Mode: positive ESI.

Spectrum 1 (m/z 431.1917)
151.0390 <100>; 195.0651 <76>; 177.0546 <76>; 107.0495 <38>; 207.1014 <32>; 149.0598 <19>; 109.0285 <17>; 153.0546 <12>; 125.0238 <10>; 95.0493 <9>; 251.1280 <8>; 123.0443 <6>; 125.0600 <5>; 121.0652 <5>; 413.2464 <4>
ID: C20H31O10+; most likely C20H30O10 as [M+H]+. No structure assigned. Confidence 0.96. Eluted at 6.4 min.
Possible structures (probability): C=CC1C(OC2OC(CO)C(O)C(O)C2O)OC=C(C(=O)OCCCC)C1CC=O as [M+H]+, p=48% | C=CC1C(OC2OC(CO)C(O)C(O)C2O)OC=C2C(=O)OC(OCCCC)CC21 as [M+H]+, p=13% | C=CC1C(OC2OC(CO)C(O)C(O)C2O)OC=C(C(=O)OCCCC)C1CC(O)O as [M+H-H2O]+, p=8% | other, p=31%
Fragment ions: 251.1280 = C14H19O4+ | 207.1014 = C12H15O3+ | 195.0651 = C10H11O4+ | 177.0546 = C10H9O3+ | 153.0546 = C8H9O3+ | 151.0390 = C8H7O3+ | 149.0598 = C9H9O2+ | 125.0600 = C7H9O2+ | 125.0238 = C6H5O3+ | 123.0443 = C7H7O2+ | 121.0652 = C8H9O+ | 109.0285 = C6H5O2+ | 107.0495 = C7H7O+ | 95.0493 = C6H7O+

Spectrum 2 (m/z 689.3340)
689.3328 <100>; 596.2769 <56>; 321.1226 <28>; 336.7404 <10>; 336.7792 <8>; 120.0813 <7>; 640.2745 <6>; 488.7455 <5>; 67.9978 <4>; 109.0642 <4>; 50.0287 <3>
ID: No confident match or formula. Eluted at 6.4 min.

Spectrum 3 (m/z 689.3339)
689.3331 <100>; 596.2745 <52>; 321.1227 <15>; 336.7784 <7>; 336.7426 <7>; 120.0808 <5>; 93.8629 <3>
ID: Not annotated. Eluted at 6.5 min.

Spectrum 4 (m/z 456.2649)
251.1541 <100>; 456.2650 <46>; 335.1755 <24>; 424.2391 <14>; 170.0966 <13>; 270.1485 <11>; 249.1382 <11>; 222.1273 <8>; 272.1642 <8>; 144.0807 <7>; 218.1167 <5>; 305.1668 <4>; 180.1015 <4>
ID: Ion formula C29H34N3O2+; adduct and structure open. Confidence 0.96. Eluted at 6.6 min.
Fragment ions: 456.2650 = precursor | 424.2391 = C28H30N3O+ (loss of CH4O) | 335.1755 = C21H23N2O2+ | 272.1642 = C17H22NO2+ | 270.1485 = C17H20NO2+ | 251.1541 = C17H19N2+ | 249.1382 = C17H17N2+ | 222.1273 = C16H16N+ | 218.1167 = C13H16NO2+ | 180.1015 = C10H14NO2+ | 170.0966 = C12H12N+ | 144.0807 = C10H10N+

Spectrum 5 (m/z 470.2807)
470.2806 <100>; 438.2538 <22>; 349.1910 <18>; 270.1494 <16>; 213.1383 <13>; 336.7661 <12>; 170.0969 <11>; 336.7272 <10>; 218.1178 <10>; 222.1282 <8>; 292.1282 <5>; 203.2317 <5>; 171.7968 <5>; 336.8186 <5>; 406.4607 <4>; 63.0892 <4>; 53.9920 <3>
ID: Ion formula C30H36N3O2+; adduct and structure open. Confidence 0.95. Eluted at 6.7 min.
Fragment ions: 470.2806 = precursor | 438.2538 = C29H32N3O+ (loss of CH4O) | 349.1910 = C22H25N2O2+ | 270.1494 = C17H20NO2+ | 222.1282 = C16H16N+ | 218.1178 = C13H16NO2+ | 213.1383 = C14H17N2+ | 170.0969 = C12H12N+

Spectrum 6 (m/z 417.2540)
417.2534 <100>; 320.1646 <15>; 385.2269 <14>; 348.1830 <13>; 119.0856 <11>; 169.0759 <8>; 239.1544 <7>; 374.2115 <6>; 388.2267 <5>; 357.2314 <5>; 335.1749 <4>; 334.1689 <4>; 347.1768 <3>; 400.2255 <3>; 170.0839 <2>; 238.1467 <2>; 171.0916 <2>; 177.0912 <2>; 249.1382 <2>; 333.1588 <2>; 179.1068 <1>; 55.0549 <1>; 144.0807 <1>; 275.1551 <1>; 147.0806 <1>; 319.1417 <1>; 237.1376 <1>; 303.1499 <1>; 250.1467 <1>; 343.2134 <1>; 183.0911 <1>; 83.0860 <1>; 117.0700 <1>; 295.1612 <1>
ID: Ion formula C27H33N2O2+; adduct and structure open. Confidence 0.97. Eluted at 6.8 min.
Fragment ions: 417.2534 = precursor | 400.2255 = C27H30NO2+ (loss of NH3) | 388.2267 = C26H30NO2+ (loss of CH3N) | 385.2269 = C26H29N2O+ (loss of CH4O) | 374.2115 = C25H28NO2+ (loss of C2H5N) | 357.2314 = C25H29N2+ (loss of C2H4O2) | 348.1830 = C22H24N2O2+• | 347.1768 = C22H23N2O2+ (loss of C5H10) | 335.1749 = C21H23N2O2+ (loss of C6H10) | 334.1689 = C21H22N2O2+• | 333.1588 = C21H21N2O2+ (loss of C6H12) | 320.1646 = C21H22NO2+ (loss of C6H11N) | 303.1499 = C20H19N2O+ | 275.1551 = C19H19N2+ | 249.1382 = C17H17N2+ | 239.1544 = C16H19N2+ | 238.1467 = C16H18N2+• | 237.1376 = C16H17N2+ | 183.0911 = C12H11N2+ | 179.1068 = C11H15O2+ | 177.0912 = C11H13O2+ | 171.0916 = C11H11N2+ | 170.0839 = C11H10N2+• | 169.0759 = C11H9N2+ | 147.0806 = C10H11O+ | 144.0807 = C10H10N+ | 119.0856 = C9H11+ | 117.0700 = C9H9+ | 83.0860 = C6H11+ | 55.0549 = C4H7+

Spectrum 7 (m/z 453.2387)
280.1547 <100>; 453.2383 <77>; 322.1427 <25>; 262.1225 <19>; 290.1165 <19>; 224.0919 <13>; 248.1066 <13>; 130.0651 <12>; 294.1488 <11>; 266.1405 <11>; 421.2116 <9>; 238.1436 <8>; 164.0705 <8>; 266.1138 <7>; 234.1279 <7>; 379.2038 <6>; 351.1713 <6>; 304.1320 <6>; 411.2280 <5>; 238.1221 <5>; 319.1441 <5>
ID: C26H33N2O5+; most likely C26H32N2O5 as [M+H]+. No structure assigned. Confidence 0.95. Eluted at 6.9 min.
Fragment ions: 453.2383 = precursor | 421.2116 = C25H29N2O4+ (loss of CH4O) | 411.2280 = C24H31N2O4+ (loss of C2H2O) | 379.2038 = C23H27N2O3+ (loss of C3H6O2) | 351.1713 = C21H23N2O3+ | 322.1427 = C20H20NO3+ | 319.1441 = C20H19N2O2+ | 304.1320 = C20H18NO2+ | 294.1488 = C19H20NO2+ | 290.1165 = C19H16NO2+ | 280.1547 = C15H22NO4+ | 266.1405 = C17H18N2O+• | 262.1225 = C18H16NO+ | 248.1066 = C17H14NO+ | 238.1436 = C13H20NO3+ | 238.1221 = C16H16NO+ | 234.1279 = C17H16N+ | 224.0919 = C11H14NO4+ | 164.0705 = C9H10NO2+ | 130.0651 = C9H8N+

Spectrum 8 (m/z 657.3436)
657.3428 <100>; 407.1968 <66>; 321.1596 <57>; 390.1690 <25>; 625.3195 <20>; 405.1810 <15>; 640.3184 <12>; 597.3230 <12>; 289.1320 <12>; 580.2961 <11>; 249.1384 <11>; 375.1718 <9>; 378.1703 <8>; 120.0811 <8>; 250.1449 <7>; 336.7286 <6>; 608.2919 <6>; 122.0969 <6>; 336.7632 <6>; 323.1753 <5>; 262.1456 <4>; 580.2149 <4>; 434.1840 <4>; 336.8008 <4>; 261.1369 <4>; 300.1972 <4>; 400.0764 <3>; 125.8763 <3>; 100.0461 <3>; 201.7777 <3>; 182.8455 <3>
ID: C41H45N4O4+; most likely C41H44N4O4 as [M+H]+. No structure assigned. Confidence 0.97. Eluted at 7.1 min.
Fragment ions: 657.3428 = precursor | 640.3184 = C41H42N3O4+ (loss of NH3) | 625.3195 = C40H41N4O3+ (loss of CH4O) | 608.2919 = C40H38N3O3+ (loss of CH7NO) | 597.3230 = C39H41N4O2+ (loss of C2H4O2) | 580.2961 = C39H38N3O2+ (loss of C2H7NO2) | 407.1968 = C24H27N2O4+ | 405.1810 = C24H25N2O4+ | 378.1703 = C23H24NO4+ | 375.1718 = C23H23N2O3+ | 323.1753 = C20H23N2O2+ | 321.1596 = C20H21N2O2+ | 300.1972 = C19H26NO2+ | 289.1320 = C16H19NO4+• | 250.1449 = C14H20NO3+ | 249.1384 = C17H17N2+ | 122.0969 = C8H12N+ | 120.0811 = C8H10N+

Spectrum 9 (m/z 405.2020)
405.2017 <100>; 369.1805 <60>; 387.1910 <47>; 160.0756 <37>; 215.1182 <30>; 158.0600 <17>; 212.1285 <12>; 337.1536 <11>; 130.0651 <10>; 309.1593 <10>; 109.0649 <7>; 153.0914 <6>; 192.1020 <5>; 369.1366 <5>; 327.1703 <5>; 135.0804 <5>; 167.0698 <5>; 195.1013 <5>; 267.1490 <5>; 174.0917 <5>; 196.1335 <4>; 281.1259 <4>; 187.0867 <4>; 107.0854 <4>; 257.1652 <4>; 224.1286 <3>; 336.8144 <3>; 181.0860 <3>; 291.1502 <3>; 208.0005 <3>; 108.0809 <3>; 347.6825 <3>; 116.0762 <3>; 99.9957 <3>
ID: C21H29N2O6+; most likely C21H28N2O6 as [M+H]+. No structure assigned. Confidence 0.97. Eluted at 7.3 min.
Fragment ions: 405.2017 = precursor | 387.1910 = C21H27N2O5+ (loss of H2O) | 369.1805 = C21H25N2O4+ (loss of 2 H2O) | 337.1536 = C20H21N2O3+ (loss of CH8O3) | 327.1703 = C19H23N2O3+ (loss of C2H6O3) | 309.1593 = C19H21N2O2+ (loss of C2H8O4) | 291.1502 = C19H19N2O+ | 267.1490 = C17H19N2O+ | 257.1652 = C16H21N2O+ | 224.1286 = C12H18NO3+ | 215.1182 = C13H15N2O+ | 212.1285 = C11H18NO3+ | 196.1335 = C11H18NO2+ | 195.1013 = C11H15O3+ | 192.1020 = C11H14NO2+ | 187.0867 = C11H11N2O+ | 181.0860 = C10H13O3+ | 174.0917 = C11H12NO+ | 167.0698 = C9H11O3+ | 160.0756 = C10H10NO+ | 158.0600 = C10H8NO+ | 153.0914 = C9H13O2+ | 135.0804 = C9H11O+ | 130.0651 = C9H8N+ | 109.0649 = C7H9O+ | 108.0809 = C7H10N+ | 107.0854 = C8H11+

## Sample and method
Species: Catharanthus
Acquired on: Orbitrap Fusion
Setting: botanical garden, adult live plants
Material: leaf
Dataset: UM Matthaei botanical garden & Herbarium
Tags: Plant peptides
